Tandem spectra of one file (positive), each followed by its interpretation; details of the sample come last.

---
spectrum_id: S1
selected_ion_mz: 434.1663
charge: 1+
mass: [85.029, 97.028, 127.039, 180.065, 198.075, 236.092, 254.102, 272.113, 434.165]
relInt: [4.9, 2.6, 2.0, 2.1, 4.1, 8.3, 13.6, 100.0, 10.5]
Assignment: Best ion formula, uncertain: C18H28NO11+. Retention 32 s.
Peak formulas, by exact mass: 434.165 C18H28NO11+ precursor; 272.113 C12H18NO6+; 254.102 C12H16NO5+; 236.092 C12H14NO4+; 198.075 C9H12NO4+; 85.029 C4H5O2+

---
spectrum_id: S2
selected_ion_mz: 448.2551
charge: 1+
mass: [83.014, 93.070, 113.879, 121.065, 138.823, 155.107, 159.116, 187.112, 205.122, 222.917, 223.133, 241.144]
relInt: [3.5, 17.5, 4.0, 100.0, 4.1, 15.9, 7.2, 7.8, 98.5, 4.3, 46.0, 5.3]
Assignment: Best ion formula, uncertain: C21H38NO9+. Retention 87 s.
Peak formulas, by exact mass: 241.144 C13H21O4+; 223.133 C13H19O3+; 205.122 C13H17O2+; 187.112 C13H15O+; 159.116 C12H15+; 155.107 C9H15O2+; 121.065 C8H9O+; 93.070 C7H9+

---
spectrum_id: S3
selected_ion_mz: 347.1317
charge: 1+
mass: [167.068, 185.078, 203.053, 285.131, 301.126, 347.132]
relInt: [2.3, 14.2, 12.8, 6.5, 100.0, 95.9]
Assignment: Ion C13H24NaO9+, likely [M+Na]+ of C13H24O9; structure open. Retention 95 s.
Peak formulas, by exact mass: 347.132 C13H24NaO9+ precursor; 301.126 C12H22NaO7+; 285.131 C12H22NaO6+; 203.053 C6H12NaO6+; 185.078 C7H14NaO4+
Ranked candidates for C13H24O9 [M+Na]+: O=C(O)C(O)CCCCCOC1OC(CO)C(O)C(O)C1O (in silico) 0.11; other 0.89

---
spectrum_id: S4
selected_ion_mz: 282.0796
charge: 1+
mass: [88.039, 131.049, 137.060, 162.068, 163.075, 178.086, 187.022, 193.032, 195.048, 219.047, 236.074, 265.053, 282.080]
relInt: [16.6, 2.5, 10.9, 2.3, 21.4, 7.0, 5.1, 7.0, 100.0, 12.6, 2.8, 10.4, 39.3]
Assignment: Best ion formula, uncertain: C13H16NO4S+. Retention 97 s.
Peak formulas, by exact mass: 282.080 C13H16NO4S+ precursor; 265.053 C13H13O4S+; 219.047 C12H11O2S+; 195.048 C10H11O2S+; 193.032 C10H9O2S+; 187.022 C11H7OS+; 178.086 C10H12NO2+; 163.075 C10H11O2+; 137.060 C8H9O2+; 88.039 C3H6NO2+

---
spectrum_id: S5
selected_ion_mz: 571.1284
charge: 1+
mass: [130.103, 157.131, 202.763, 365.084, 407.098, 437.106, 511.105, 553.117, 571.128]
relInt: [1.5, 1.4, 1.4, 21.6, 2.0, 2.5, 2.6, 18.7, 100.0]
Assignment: The ion is best explained as C30H16FN8O4+. Retention 110 s.

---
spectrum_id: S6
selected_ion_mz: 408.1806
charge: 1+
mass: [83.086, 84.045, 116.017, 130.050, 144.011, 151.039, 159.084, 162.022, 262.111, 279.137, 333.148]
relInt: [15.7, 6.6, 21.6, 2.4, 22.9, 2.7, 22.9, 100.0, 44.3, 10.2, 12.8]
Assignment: Ion C16H30N3O7S+, likely [M+H]+ of C16H29N3O7S; structure open. Likely class: Carboxylic acids and derivatives. Retention 110 s.
Peak formulas, by exact mass: 333.148 C14H25N2O5S+; 279.137 C11H23N2O4S+; 262.111 C11H20NO4S+; 162.022 C5H8NO3S+; 159.084 C8H15OS+; 144.011 C5H6NO2S+; 116.017 C4H6NOS+; 84.045 C4H6NO+; 83.086 C6H11+
Ranked candidates for C16H29N3O7S [M+H]+: CCCC(CCO)SCC(NC(=O)CCC(N)C(=O)O)C(=O)NCC(=O)O 0.30; other 0.70

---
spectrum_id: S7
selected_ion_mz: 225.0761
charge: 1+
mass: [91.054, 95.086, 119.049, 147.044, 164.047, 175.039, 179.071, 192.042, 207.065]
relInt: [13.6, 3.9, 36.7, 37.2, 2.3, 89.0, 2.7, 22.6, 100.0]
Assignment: Putatively Sinapic acid (C11H12O5, [M+H]+): COc1cc(C=CC(=O)O)cc(OC)c1O. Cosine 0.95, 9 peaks. Retention 117 s.
Peak formulas, by exact mass: 207.065 C11H11O4+; 192.042 C10H8O4+•; 179.071 C10H11O3+; 175.039 C10H7O3+; 147.044 C9H7O2+ coumaroyl acylium; 119.049 C8H7O+; 91.054 C7H7+ benzyl/tropylium

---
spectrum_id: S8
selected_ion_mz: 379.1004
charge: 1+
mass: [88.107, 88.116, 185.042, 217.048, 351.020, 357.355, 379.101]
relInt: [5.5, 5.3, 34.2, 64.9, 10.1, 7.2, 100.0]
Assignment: Ion C16H20NaO9+, likely [M+Na]+ of C16H20O9; structure open. Retention 119 s.
Peak formulas, by exact mass: 379.101 C16H20NaO9+ precursor; 217.048 C10H10NaO4+; 185.042 C6H10NaO5+

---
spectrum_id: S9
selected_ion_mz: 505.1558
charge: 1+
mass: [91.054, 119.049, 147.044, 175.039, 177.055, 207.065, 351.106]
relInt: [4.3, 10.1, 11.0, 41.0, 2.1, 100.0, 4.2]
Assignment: Composition C21H29O14+; not identified further. Retention 128 s.
Peak formulas, by exact mass: 207.065 C11H11O4+; 175.039 C10H7O3+; 147.044 C9H7O2+; 119.049 C8H7O+; 91.054 C7H7+

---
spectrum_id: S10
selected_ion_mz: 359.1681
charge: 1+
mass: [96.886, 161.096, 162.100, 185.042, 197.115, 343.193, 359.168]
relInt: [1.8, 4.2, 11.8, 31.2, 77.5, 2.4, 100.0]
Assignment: Ion C15H28NaO8+, likely [M+Na]+ of C15H28O8; structure open. Retention 140 s.
Peak formulas, by exact mass: 359.168 C15H28NaO8+ precursor; 197.115 C9H18NaO3+; 185.042 C6H10NaO5+; 161.096 C11H13O+

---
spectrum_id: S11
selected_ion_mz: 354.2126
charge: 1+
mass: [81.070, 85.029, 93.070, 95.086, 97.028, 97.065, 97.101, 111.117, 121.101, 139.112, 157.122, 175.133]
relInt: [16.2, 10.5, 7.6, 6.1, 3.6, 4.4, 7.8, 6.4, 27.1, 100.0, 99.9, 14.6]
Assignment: Ion C15H32NO8+, likely [M+NH4]+ of C15H28O8; structure open. Retention 145 s.
Peak formulas, by exact mass: 175.133 C9H19O3+; 157.122 C9H17O2+; 139.112 C9H15O+; 121.101 C9H13+; 111.117 C8H15+; 97.101 C7H13+; 97.065 C6H9O+; 95.086 C7H11+; 93.070 C7H9+; 85.029 C4H5O2+; 81.070 C6H9+

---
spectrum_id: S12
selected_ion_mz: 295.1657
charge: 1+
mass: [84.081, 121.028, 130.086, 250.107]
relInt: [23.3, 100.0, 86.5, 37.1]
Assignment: Level 4: C15H22N2O4 | [M+H]+. Retention 154 s.
Peak formulas, by exact mass: 250.107 C13H16NO4+; 130.086 C6H12NO2+; 121.028 C7H5O2+; 84.081 C5H10N+

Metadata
Organism: Cucumis melo
Acquired on: Q Exactive
This injection: treatment: uninoculated control; material: leaf 1
Study: bacterized plants
Keywords: Bacterized plants
Accession: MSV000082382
